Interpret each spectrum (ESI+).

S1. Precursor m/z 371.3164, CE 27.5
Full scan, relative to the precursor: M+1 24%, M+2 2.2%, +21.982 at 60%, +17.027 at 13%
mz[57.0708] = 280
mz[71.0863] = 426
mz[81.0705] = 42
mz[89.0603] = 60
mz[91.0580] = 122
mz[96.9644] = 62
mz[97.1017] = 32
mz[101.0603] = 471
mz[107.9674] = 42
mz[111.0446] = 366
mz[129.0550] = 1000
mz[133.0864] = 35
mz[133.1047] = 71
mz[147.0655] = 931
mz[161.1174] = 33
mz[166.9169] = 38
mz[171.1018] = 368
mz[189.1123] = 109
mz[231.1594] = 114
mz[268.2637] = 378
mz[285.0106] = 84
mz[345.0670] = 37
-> C22H42O4, [M+H]+: Di(2-ethylhexyl) adipate or an isomer (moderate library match). CCCCC(CC)COC(=O)CCCCC(=O)OCC(CC)CCCC. (Lipids and lipid-like molecules / Fatty Acyls). It comes off at 6.6 min.
Peak assignments: 57.0708: C4H9+; 71.0863: C5H11+; 101.0603: C5H9O2+; 111.0446: C6H7O2+; 129.0550: C6H9O3+; 147.0655: C6H11O4+

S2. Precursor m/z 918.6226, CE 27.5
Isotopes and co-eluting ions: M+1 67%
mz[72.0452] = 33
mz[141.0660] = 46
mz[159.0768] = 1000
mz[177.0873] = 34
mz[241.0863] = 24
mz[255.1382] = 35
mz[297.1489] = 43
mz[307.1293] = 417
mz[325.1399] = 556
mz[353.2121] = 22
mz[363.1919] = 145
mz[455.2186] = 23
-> No annotation. It comes off at 6.7 min.

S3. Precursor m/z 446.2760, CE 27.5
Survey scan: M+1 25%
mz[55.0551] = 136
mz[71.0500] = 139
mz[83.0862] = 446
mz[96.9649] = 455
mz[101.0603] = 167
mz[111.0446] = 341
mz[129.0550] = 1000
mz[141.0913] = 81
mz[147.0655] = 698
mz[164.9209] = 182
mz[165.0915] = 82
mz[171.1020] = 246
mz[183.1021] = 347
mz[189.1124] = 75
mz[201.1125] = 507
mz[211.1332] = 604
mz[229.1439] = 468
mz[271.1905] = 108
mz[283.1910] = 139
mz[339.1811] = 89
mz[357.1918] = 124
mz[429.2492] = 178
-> C22H40NO8+; most likely C22H36O8 as [M+NH4]+. No structure assigned. It comes off at 6.7 min.
Possible structures for C22H36O8 [M+NH4]+ (probability): O=C1CCCCC(=O)OCCCCOC(=O)CCCCC(=O)OCCCCCCO1 (in silico) (9%); CC1(C)COC(=O)CCCCC(=O)OCC(C)(C)COC(=O)CCCCC(=O)OC1 (4%); O=C1CCCCCCC(=O)OCCCCOC(=O)CCCCC(=O)OCCCCO1 (in silico) (3%); not listed (84%)
Peak assignments: 55.0551: C4H7+; 71.0500: C4H7O+; 83.0862: C6H11+; 101.0603: C5H9O2+; 111.0446: C6H7O2+; 129.0550: C6H9O3+; 141.0913: C8H13O2+; 147.0655: C6H11O4+; 165.0915: C10H13O2+; 171.1020: C9H15O3+; 183.1021: C10H15O3+; 189.1124: C9H17O4+; 201.1125: C10H17O4+; 211.1332: C12H19O3+; 229.1439: C12H21O4+; 283.1910: C16H27O4+; 357.1918: C18H29O7+ loss of C4H11NO; 429.2492: C22H37O8+ loss of NH3

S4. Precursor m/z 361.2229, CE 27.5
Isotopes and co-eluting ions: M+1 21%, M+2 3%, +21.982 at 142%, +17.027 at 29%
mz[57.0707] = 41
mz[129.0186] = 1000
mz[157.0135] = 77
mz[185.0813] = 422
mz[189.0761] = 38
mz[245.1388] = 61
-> Neutral formula C18H32O7 ([M+H]+); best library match Tributyl citrate, SMILES CCCCOC(=O)CC(O)(CC(=O)OCCCC)C(=O)OCCCC. Compound class: Organic acids and derivatives / Carboxylic acids and derivatives. It comes off at 6.7 min.
Peak assignments: 57.0707: C4H9+ (piece *CCCC); 129.0186: C5H5O4+; 157.0135: C6H5O5+; 185.0813: C9H13O4+

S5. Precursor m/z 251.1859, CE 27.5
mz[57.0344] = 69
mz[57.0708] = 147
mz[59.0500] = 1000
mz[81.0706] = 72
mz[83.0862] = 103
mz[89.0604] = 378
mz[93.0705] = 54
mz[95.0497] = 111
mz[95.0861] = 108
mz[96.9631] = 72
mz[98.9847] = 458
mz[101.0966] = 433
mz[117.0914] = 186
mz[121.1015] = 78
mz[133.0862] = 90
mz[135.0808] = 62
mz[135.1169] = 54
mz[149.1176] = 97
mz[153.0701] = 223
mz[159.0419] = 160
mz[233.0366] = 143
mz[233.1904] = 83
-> C12H27O5+; most likely C12H26O5 as [M+H]+. No structure assigned. It comes off at 6.5 min.
Peak assignments: 57.0344: C3H5O+; 57.0708: C4H9+; 59.0500: C3H7O+; 81.0706: C6H9+; 83.0862: C6H11+; 89.0604: C4H9O2+; 93.0705: C7H9+; 95.0497: C6H7O+; 95.0861: C7H11+; 101.0966: C6H13O+; 117.0914: C6H13O2+; 121.1015: C9H13+; 133.0862: C6H13O3+; 135.0808: C9H11O+; 135.1169: C10H15+; 149.1176: C7H17O3+

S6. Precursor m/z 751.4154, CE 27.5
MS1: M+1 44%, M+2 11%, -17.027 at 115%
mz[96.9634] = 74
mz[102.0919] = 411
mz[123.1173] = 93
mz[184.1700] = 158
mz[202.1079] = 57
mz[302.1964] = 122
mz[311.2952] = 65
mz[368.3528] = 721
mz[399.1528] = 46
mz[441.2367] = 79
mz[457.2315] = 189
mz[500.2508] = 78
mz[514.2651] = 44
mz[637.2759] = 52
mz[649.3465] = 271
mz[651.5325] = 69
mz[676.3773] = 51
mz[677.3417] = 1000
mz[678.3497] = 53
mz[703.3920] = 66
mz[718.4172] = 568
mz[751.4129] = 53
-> Formula only (level 4): C39H55FN8O4S, [M+H]+. It comes off at 6.5 min.
Peak assignments: 102.0919: C5H12NO+; 123.1173: C9H15+; 184.1700: C11H22NO+; 311.2952: C20H39O2+; 637.2759: C31H38FN8O4S+; 677.3417: C35H46FN8O3S+ loss of C4H10O; 751.4129: C39H56FN8O4S+ precursor

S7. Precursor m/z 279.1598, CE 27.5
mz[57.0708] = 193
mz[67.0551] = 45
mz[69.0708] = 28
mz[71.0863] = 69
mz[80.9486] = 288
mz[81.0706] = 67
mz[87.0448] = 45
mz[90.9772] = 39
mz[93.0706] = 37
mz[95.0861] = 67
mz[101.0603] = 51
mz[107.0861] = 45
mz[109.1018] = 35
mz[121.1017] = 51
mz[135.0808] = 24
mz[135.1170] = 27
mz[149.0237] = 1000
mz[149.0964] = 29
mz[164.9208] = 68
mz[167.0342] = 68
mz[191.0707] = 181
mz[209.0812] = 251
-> C16H23O4+; most likely C16H22O4 as [M+H]+. No structure assigned. Class: Benzene and substituted derivatives. It comes off at 6.7 min.
Possible structures for C16H22O4 [M+H]+ (probability): 2-O-pentan-2-yl 1-O-propyl benzene-1,2-dicarboxylate, CCCOC(=O)c1ccccc1C(=O)OC(C)CCC (6%); Dibutyl phthalate, CCCCOC(=O)c1ccccc1C(=O)OCCCC (4%); Diisobutyl phthalate, CC(C)COC(=O)c1ccccc1C(=O)OCC(C)C (3%); not listed (87%)
Peak assignments: 57.0708: C4H9+; 67.0551: C5H7+; 71.0863: C5H11+; 81.0706: C6H9+; 87.0448: C4H7O2+; 95.0861: C7H11+; 101.0603: C5H9O2+; 107.0861: C8H11+; 121.1017: C9H13+; 149.0237: C8H5O3+; 167.0342: C8H7O4+; 191.0707: C11H11O3+ loss of C5H12O; 209.0812: C11H13O4+ loss of C5H10

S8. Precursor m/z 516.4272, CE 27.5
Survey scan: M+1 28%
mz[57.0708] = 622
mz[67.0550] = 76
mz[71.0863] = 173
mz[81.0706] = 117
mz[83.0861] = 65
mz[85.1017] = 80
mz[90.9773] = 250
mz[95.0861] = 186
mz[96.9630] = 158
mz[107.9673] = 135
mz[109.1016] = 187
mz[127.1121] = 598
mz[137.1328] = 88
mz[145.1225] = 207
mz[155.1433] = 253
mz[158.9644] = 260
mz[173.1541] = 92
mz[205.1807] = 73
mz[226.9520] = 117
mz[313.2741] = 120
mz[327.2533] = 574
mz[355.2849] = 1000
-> C29H58NO6+; most likely C29H54O6 as [M+NH4]+. No structure assigned. Class: Glycerolipids. It comes off at 6.6 min.
Peak assignments: 57.0708: C4H9+; 67.0550: C5H7+; 71.0863: C5H11+; 81.0706: C6H9+; 83.0861: C6H11+; 85.1017: C6H13+; 95.0861: C7H11+; 109.1016: C8H13+; 127.1121: C8H15O+; 137.1328: C10H17+; 145.1225: C8H17O2+; 155.1433: C10H19O+; 173.1541: C10H21O2+; 205.1807: C11H25O3+; 313.2741: C19H37O3+; 355.2849: C21H39O4+

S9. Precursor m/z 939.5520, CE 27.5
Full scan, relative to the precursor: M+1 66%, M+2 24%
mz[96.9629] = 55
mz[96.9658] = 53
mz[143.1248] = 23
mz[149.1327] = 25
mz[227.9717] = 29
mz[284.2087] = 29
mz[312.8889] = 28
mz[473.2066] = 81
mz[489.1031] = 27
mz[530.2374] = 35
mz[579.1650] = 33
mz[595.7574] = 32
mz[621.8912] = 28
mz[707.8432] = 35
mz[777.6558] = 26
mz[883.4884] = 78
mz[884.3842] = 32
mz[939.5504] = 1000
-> Unassigned. It comes off at 6.8 min.

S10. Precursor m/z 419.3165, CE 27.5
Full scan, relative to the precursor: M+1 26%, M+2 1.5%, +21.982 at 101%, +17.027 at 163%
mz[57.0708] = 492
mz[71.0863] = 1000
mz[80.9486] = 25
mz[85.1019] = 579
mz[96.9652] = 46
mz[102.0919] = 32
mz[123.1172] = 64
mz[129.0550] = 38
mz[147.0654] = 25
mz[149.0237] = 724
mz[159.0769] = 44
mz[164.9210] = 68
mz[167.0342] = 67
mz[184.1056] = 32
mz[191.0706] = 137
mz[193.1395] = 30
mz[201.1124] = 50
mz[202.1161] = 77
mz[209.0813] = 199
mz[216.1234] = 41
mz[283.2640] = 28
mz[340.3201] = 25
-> Best formula C26H42O4 as [M+H]+; not identified further. It comes off at 6.7 min.
Peak assignments: 57.0708: C4H9+; 71.0863: C5H11+; 85.1019: C6H13+; 123.1172: C9H15+; 149.0237: C8H5O3+; 167.0342: C8H7O4+; 191.0706: C11H11O3+; 201.1124: C10H17O4+; 209.0813: C11H13O4+

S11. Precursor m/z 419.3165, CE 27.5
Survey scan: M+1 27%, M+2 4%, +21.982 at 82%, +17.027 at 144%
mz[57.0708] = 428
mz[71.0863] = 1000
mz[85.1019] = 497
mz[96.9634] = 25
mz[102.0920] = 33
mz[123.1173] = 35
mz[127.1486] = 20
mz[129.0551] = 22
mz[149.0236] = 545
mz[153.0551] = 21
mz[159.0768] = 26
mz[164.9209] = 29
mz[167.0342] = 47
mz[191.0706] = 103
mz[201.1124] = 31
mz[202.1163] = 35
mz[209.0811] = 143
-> Formula C26H42O4 ([M+H]+), rings plus double bonds: 6. No structure assigned. It comes off at 6.5 min.
Peak assignments: 57.0708: C4H9+; 71.0863: C5H11+; 85.1019: C6H13+; 149.0236: C8H5O3+; 167.0342: C8H7O4+; 191.0706: C11H11O3+; 209.0811: C11H13O4+

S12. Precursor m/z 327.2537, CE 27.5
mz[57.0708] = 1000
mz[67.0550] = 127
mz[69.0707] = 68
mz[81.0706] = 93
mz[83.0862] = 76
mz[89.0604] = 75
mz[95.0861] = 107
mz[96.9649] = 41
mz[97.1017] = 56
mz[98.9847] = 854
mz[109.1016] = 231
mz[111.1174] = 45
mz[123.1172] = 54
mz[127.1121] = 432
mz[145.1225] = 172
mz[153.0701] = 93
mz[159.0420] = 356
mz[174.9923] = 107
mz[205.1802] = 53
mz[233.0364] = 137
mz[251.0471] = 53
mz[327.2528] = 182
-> The ion is C19H35O4+. Possibly formed in the source. It comes off at 6.7 min.
Peak assignments: 57.0708: C4H9+; 67.0550: C5H7+; 69.0707: C5H9+; 81.0706: C6H9+; 83.0862: C6H11+; 95.0861: C7H11+; 97.1017: C7H13+; 109.1016: C8H13+; 111.1174: C8H15+; 123.1172: C9H15+; 127.1121: C8H15O+; 145.1225: C8H17O2+; 205.1802: C11H25O3+; 327.2528: C19H35O4+ precursor

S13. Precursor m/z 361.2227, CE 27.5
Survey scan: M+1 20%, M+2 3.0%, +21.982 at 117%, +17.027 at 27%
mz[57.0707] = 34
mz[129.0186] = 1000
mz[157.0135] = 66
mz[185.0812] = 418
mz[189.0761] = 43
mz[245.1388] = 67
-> Putatively Tributyl citrate (C18H32O7, [M+H]+): CCCCOC(=O)CC(O)(CC(=O)OCCCC)C(=O)OCCCC. Belongs to Carboxylic acids and derivatives. It comes off at 6.5 min.
Peak assignments: 57.0707: C4H9+ (piece *CCCC); 129.0186: C5H5O4+; 157.0135: C6H5O5+; 185.0812: C9H13O4+

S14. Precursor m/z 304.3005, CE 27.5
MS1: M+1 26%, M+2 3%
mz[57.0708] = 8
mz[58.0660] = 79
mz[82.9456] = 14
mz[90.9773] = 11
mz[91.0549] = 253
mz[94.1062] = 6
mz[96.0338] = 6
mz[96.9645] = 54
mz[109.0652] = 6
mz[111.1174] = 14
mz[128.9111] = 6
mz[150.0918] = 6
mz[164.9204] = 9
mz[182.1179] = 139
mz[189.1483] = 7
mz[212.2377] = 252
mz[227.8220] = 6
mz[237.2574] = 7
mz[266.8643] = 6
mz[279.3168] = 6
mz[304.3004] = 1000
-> [M]+ of C21H38N: Benzododecinium, CCCCCCCCCCCC[N+](C)(C)Cc1ccccc1, or an isomer much like it. Class: Benzene and substituted derivatives. It comes off at 6.5 min.
Possible structures for C21H38N [M]+ (probability): Benzododecinium, CCCCCCCCCCCC[N+](C)(C)Cc1ccccc1 (98%); not listed (2%)
Peak assignments: 58.0660: C3H8N+; 91.0549: C7H7+; 111.1174: C8H15+; 212.2377: C14H30N+ loss of C7H8; 304.3004: C21H38N+ precursor

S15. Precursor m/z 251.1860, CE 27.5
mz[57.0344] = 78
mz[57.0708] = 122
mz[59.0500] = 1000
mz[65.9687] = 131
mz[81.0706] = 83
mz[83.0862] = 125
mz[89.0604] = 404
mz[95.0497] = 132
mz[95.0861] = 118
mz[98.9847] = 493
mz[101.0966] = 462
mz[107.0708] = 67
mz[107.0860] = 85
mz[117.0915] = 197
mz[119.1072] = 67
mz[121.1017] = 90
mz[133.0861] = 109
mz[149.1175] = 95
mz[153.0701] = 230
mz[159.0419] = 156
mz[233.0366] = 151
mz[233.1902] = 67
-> C12H27O5+; most likely C12H26O5 as [M+H]+. No structure assigned. It comes off at 6.7 min.
Peak assignments: 57.0344: C3H5O+; 57.0708: C4H9+; 59.0500: C3H7O+; 81.0706: C6H9+; 83.0862: C6H11+; 89.0604: C4H9O2+; 95.0497: C6H7O+; 95.0861: C7H11+; 101.0966: C6H13O+; 107.0708: C4H11O3+; 107.0860: C8H11+; 117.0915: C6H13O2+; 119.1072: C6H15O2+; 121.1017: C9H13+; 133.0861: C6H13O3+; 149.1175: C7H17O3+

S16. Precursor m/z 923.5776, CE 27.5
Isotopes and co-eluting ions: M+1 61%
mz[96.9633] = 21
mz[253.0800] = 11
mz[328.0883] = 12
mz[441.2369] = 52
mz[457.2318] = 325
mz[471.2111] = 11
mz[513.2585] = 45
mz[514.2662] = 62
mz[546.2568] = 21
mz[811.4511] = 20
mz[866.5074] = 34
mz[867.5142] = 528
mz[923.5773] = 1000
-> Unknown. It comes off at 6.7 min.

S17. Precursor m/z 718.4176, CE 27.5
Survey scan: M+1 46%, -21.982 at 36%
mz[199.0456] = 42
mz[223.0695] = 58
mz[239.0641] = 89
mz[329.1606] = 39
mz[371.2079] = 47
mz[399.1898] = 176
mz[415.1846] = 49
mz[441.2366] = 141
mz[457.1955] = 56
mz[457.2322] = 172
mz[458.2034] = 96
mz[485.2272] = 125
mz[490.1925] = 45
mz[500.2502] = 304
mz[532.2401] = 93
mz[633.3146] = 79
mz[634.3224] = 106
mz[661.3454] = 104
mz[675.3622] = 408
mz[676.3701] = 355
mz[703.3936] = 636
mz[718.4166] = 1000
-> No confident match or formula. It comes off at 6.5 min.

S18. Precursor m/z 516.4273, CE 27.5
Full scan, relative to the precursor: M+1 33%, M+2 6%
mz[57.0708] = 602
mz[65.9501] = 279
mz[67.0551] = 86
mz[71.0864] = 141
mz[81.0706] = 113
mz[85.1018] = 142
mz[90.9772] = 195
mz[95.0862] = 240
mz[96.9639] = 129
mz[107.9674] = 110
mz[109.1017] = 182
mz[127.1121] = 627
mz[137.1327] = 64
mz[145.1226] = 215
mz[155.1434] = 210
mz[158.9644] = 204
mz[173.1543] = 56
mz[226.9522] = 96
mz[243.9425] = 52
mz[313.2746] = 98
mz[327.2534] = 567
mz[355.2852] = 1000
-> C29H58NO6+; most likely C29H54O6 as [M+NH4]+. No structure assigned. Class: Glycerolipids. It comes off at 6.7 min.
Peak assignments: 57.0708: C4H9+; 67.0551: C5H7+; 71.0864: C5H11+; 81.0706: C6H9+; 85.1018: C6H13+; 95.0862: C7H11+; 109.1017: C8H13+; 127.1121: C8H15O+; 137.1327: C10H17+; 145.1226: C8H17O2+; 155.1434: C10H19O+; 173.1543: C10H21O2+; 313.2746: C19H37O3+; 327.2534: C19H35O4+; 355.2852: C21H39O4+

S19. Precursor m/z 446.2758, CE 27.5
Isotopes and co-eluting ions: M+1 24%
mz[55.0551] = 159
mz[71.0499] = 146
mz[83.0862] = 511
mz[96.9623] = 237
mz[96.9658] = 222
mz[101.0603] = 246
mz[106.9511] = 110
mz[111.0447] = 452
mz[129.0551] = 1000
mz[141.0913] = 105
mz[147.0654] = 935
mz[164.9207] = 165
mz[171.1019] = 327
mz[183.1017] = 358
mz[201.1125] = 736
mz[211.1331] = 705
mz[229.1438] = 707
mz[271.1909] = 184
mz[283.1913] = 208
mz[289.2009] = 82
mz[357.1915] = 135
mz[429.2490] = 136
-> C22H40NO8+; most likely C22H36O8 as [M+NH4]+. No structure assigned. It comes off at 6.6 min.
Possible structures for C22H36O8 [M+NH4]+ (probability): O=C1CCCCC(=O)OCCCCOC(=O)CCCCC(=O)OCCCCCCO1 (in silico) (9%); CC1(C)COC(=O)CCCCC(=O)OCC(C)(C)COC(=O)CCCCC(=O)OC1 (4%); O=C1CCCCCCC(=O)OCCCCOC(=O)CCCCC(=O)OCCCCO1 (in silico) (3%); not listed (84%)
Peak assignments: 55.0551: C4H7+; 71.0499: C4H7O+; 83.0862: C6H11+; 101.0603: C5H9O2+; 111.0447: C6H7O2+; 129.0551: C6H9O3+; 141.0913: C8H13O2+; 147.0654: C6H11O4+; 171.1019: C9H15O3+; 183.1017: C10H15O3+; 201.1125: C10H17O4+; 211.1331: C12H19O3+; 229.1438: C12H21O4+; 271.1909: C15H27O4+; 283.1913: C16H27O4+; 357.1915: C18H29O7+ loss of C4H11NO; 429.2490: C22H37O8+ loss of NH3

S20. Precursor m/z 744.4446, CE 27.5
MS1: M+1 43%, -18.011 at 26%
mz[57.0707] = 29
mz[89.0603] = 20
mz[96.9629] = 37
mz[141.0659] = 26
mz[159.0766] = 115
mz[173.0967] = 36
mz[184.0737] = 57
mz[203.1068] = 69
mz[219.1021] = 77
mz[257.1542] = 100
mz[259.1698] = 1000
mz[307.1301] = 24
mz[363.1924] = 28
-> Not annotated. It comes off at 6.5 min.

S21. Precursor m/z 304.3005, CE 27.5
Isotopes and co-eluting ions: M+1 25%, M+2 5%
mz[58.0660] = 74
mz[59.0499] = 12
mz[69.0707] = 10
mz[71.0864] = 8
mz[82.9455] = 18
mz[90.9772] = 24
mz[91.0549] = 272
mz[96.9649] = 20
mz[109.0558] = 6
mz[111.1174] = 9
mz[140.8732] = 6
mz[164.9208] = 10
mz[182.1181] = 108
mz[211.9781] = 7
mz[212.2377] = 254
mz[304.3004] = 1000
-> [M]+ of C21H38N: Benzododecinium, CCCCCCCCCCCC[N+](C)(C)Cc1ccccc1, or an isomer much like it. Class: Benzene and substituted derivatives. It comes off at 6.7 min.
Possible structures for C21H38N [M]+ (probability): Benzododecinium, CCCCCCCCCCCC[N+](C)(C)Cc1ccccc1 (99%); not listed (1%)
Peak assignments: 58.0660: C3H8N+; 91.0549: C7H7+; 212.2377: C14H30N+ loss of C7H8; 304.3004: C21H38N+ precursor

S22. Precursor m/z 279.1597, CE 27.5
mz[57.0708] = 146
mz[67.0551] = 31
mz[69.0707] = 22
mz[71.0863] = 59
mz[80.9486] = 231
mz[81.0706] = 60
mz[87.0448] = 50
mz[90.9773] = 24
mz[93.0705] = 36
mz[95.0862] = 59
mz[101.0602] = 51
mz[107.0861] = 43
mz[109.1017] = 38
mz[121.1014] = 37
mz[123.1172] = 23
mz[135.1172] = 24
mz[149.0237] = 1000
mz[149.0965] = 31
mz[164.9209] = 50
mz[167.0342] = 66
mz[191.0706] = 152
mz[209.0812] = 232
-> C16H23O4+; most likely C16H22O4 as [M+H]+. No structure assigned. Class: Benzene and substituted derivatives. It comes off at 6.5 min.
Possible structures for C16H22O4 [M+H]+ (probability): 2-O-pentan-2-yl 1-O-propyl benzene-1,2-dicarboxylate, CCCOC(=O)c1ccccc1C(=O)OC(C)CCC (6%); Dibutyl phthalate, CCCCOC(=O)c1ccccc1C(=O)OCCCC (4%); Diisobutyl phthalate, CC(C)COC(=O)c1ccccc1C(=O)OCC(C)C (3%); not listed (87%)
Peak assignments: 57.0708: C4H9+; 71.0863: C5H11+; 81.0706: C6H9+; 87.0448: C4H7O2+; 95.0862: C7H11+; 101.0602: C5H9O2+; 107.0861: C8H11+; 149.0237: C8H5O3+; 167.0342: C8H7O4+; 191.0706: C11H11O3+ loss of C5H12O; 209.0812: C11H13O4+ loss of C5H10

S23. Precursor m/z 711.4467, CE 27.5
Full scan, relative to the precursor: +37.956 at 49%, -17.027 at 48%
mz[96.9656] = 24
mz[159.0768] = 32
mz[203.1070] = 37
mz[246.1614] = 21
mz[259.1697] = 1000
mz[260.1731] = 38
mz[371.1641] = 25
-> No confident match or formula. It comes off at 6.5 min.

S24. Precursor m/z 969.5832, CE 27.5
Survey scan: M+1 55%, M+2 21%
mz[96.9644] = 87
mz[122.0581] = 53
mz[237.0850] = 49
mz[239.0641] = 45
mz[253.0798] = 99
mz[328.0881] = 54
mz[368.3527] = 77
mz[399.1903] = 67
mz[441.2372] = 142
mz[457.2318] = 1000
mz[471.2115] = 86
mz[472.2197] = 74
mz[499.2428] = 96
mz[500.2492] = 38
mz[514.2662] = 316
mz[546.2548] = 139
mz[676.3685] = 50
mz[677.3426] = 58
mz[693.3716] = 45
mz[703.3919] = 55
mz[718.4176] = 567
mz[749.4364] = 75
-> Not annotated. It comes off at 6.8 min.

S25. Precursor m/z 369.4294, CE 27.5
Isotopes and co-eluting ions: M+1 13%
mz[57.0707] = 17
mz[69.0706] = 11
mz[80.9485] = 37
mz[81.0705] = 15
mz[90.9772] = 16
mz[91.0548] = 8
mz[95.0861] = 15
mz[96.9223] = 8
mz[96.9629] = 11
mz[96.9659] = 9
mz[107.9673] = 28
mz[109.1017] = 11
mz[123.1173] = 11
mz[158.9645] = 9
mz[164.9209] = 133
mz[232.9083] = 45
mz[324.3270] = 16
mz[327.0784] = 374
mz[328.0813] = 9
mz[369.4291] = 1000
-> Unknown. It comes off at 6.6 min.

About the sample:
Source: Homo sapiens
MS platform: Thermo Q Exactive Orbitrap
Study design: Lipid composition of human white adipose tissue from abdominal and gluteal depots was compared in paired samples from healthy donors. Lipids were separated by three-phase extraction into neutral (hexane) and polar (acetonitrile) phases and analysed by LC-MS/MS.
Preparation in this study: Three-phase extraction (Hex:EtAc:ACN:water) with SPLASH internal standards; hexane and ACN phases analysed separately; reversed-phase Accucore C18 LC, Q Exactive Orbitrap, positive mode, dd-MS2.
Sample: material: adipose tissue; clinical group: healthy; extract: acetonitrile phase (polar lipids); extraction phase: ACN
Project: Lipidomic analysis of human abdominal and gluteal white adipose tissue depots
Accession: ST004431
